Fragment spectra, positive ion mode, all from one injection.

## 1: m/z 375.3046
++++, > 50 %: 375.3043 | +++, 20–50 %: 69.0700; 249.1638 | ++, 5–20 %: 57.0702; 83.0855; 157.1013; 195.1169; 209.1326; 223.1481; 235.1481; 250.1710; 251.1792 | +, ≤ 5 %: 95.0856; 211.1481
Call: Ion formula C28H39+; adduct and structure open. (p = 1.00). RT = 7.0 min.
Peaks:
57.0702: C4H9+
69.0700: C5H9+
83.0855: C6H11+
95.0856: C7H11+
157.1013: C12H13+
195.1169: C15H15+
209.1326: C16H17+
211.1481: C16H19+
223.1481: C17H19+
235.1481: C18H19+
249.1638: C19H21+
250.1710: C19H22+•
251.1792: C19H23+
375.3043: C28H39+ (precursor)

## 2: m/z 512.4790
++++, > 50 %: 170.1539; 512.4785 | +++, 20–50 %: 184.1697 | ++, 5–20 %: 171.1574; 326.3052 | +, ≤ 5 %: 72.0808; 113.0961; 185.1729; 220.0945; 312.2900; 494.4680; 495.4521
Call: Level 4: C30H61N3O3 | [M+H]+. RT = 7.0 min.
Peaks:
113.0961: C7H13O+
170.1539: C10H20NO+
184.1697: C11H22NO+
326.3052: C20H40NO2+
512.4785: C30H62N3O3+ (precursor)

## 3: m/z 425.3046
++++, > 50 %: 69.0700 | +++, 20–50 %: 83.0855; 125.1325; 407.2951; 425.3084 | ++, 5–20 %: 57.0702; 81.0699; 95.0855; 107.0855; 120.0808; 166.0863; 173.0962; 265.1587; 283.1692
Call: The ion is best explained as C28H41O3+. RT = 6.9 min.
Peaks:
57.0702: C4H9+
69.0700: C5H9+
81.0699: C6H9+
83.0855: C6H11+
95.0855: C7H11+
107.0855: C8H11+
125.1325: C9H17+
173.0962: C12H13O+
265.1587: C19H21O+
283.1692: C19H23O2+
407.2951: C28H39O2+
425.3084: C28H41O3+ (precursor)

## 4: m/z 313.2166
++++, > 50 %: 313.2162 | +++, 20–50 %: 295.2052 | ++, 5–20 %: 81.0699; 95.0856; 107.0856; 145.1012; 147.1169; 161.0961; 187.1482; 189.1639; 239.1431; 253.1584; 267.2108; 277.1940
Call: Ion formula C21H29O2+; adduct and structure open. (p = 1.00). RT = 7.0 min.
Peaks:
81.0699: C6H9+
95.0856: C7H11+
107.0856: C8H11+
145.1012: C11H13+
161.0961: C11H13O+
187.1482: C14H19+
189.1639: C14H21+
239.1431: C17H19O+
253.1584: C18H21O+
267.2108: C20H27+
295.2052: C21H27O+
313.2162: C21H29O2+ (precursor)

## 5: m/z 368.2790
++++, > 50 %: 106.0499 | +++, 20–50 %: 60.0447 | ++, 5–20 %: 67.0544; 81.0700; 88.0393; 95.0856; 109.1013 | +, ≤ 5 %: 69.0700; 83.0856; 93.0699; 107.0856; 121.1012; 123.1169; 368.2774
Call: Ion formula C21H38NO4+; adduct and structure open. Likely class: Carboxylic acids and derivatives. (p = 1.00). RT = 6.9 min.
Peaks:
60.0447: C2H6NO+
67.0544: C5H7+
81.0700: C6H9+
88.0393: C3H6NO2+
95.0856: C7H11+
106.0499: C3H8NO3+
109.1013: C8H13+
368.2774: C21H38NO4+ (precursor)

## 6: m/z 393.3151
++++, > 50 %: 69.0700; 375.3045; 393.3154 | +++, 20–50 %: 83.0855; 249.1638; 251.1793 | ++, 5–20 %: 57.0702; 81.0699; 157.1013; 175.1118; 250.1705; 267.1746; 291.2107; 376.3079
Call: Ion formula C28H41O+; adduct and structure open. (p = 0.97). RT = 7.0 min.
Peaks:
57.0702: C4H9+
69.0700: C5H9+
81.0699: C6H9+
83.0855: C6H11+
157.1013: C12H13+
175.1118: C12H15O+
249.1638: C19H21+
251.1793: C19H23+
267.1746: C19H23O+
291.2107: C22H27+
375.3045: C28H39+
393.3154: C28H41O+ (precursor)

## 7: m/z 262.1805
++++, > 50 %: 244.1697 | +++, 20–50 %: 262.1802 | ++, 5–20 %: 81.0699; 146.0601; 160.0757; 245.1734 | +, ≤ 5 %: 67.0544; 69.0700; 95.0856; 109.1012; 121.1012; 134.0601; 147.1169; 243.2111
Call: Ion formula C16H24NO2+; adduct and structure open. (p = 1.00). RT = 7.0 min.
Peaks:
81.0699: C6H9+
146.0601: C9H8NO+
160.0757: C10H10NO+
244.1697: C16H22NO+
262.1802: C16H24NO2+ (precursor)

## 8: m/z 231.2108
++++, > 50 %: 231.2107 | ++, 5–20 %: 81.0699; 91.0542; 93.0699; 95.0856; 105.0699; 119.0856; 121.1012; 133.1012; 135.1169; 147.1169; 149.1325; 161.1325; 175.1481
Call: Ion formula C17H27+; adduct and structure open. (p = 1.00). RT = 6.9 min.
Peaks:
81.0699: C6H9+
91.0542: C7H7+
93.0699: C7H9+
95.0856: C7H11+
105.0699: C8H9+
119.0856: C9H11+
149.1325: C11H17+
161.1325: C12H17+
175.1481: C13H19+
231.2107: C17H27+ (precursor)

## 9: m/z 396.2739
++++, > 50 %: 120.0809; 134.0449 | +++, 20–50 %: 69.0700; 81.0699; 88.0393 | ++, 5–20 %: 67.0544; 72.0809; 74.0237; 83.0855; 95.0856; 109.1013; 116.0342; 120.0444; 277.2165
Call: Ion C22H38NO5+, likely [M+H]+ of C22H37NO5; structure open. Likely class: Carboxylic acids and derivatives. (p = 0.94). RT = 6.9 min.
Peaks:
67.0544: C5H7+
69.0700: C5H9+
72.0809: C4H10N+
74.0237: C2H4NO2+
81.0699: C6H9+
83.0855: C6H11+
88.0393: C3H6NO2+
95.0856: C7H11+
109.1013: C8H13+
116.0342: C4H6NO3+
120.0444: C7H6NO+
120.0809: C8H10N+
134.0449: C4H8NO4+
277.2165: C18H29O2+

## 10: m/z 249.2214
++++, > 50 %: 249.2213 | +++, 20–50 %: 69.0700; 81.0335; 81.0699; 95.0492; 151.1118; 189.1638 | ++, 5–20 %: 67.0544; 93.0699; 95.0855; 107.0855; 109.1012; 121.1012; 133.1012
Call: Ion formula C17H29O+; adduct and structure open. (p = 1.00). RT = 6.9 min.
Peaks:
67.0544: C5H7+
69.0700: C5H9+
81.0335: C5H5O+
81.0699: C6H9+
93.0699: C7H9+
95.0492: C6H7O+
95.0855: C7H11+
107.0855: C8H11+
109.1012: C8H13+
151.1118: C10H15O+
189.1638: C14H21+
249.2213: C17H29O+ (precursor)

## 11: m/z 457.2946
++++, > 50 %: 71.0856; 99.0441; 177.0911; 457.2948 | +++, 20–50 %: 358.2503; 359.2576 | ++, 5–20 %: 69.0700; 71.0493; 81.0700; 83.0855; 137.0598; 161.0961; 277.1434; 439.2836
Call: Ion formula C28H41O5+; adduct and structure open. (p = 0.99). RT = 6.9 min.
Peaks:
69.0700: C5H9+
71.0493: C4H7O+
71.0856: C5H11+
81.0700: C6H9+
83.0855: C6H11+
99.0441: C5H7O2+
137.0598: C8H9O2+
161.0961: C11H13O+
177.0911: C11H13O2+
277.1434: C16H21O4+
358.2503: C23H34O3+•
359.2576: C23H35O3+
439.2836: C28H39O4+
457.2948: C28H41O5+ (precursor)

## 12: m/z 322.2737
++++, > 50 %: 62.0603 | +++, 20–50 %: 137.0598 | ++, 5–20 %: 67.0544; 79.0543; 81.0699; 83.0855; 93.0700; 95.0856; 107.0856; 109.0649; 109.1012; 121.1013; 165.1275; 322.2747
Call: N-acylethanolamine; NAE 18:3; C20H35NO2; [M+H]+. The chain is known only by its carbons and double bonds. RT = 6.9 min.
Peaks:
62.0603: C2H8NO+
67.0544: C5H7+
79.0543: C6H7+
81.0699: C6H9+
83.0855: C6H11+
93.0700: C7H9+
95.0856: C7H11+
107.0856: C8H11+
109.0649: C7H9O+
109.1012: C8H13+
137.0598: C8H9O2+
165.1275: C11H17O+
322.2747: C20H36NO2+ (precursor)

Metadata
Organism: Alternaria
Mass spectrometer: Q Exactive
Preparation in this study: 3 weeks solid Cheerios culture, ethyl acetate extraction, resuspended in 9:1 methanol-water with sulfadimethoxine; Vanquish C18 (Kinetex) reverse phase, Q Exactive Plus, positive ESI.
This injection: extract: ethyl acetate; material: fungal culture extract; time: 3 weeks; method: C18 reverse phase, positive ESI, Q Exactive
Dataset: Chemical and Genetic Fungal Diversity
MassIVE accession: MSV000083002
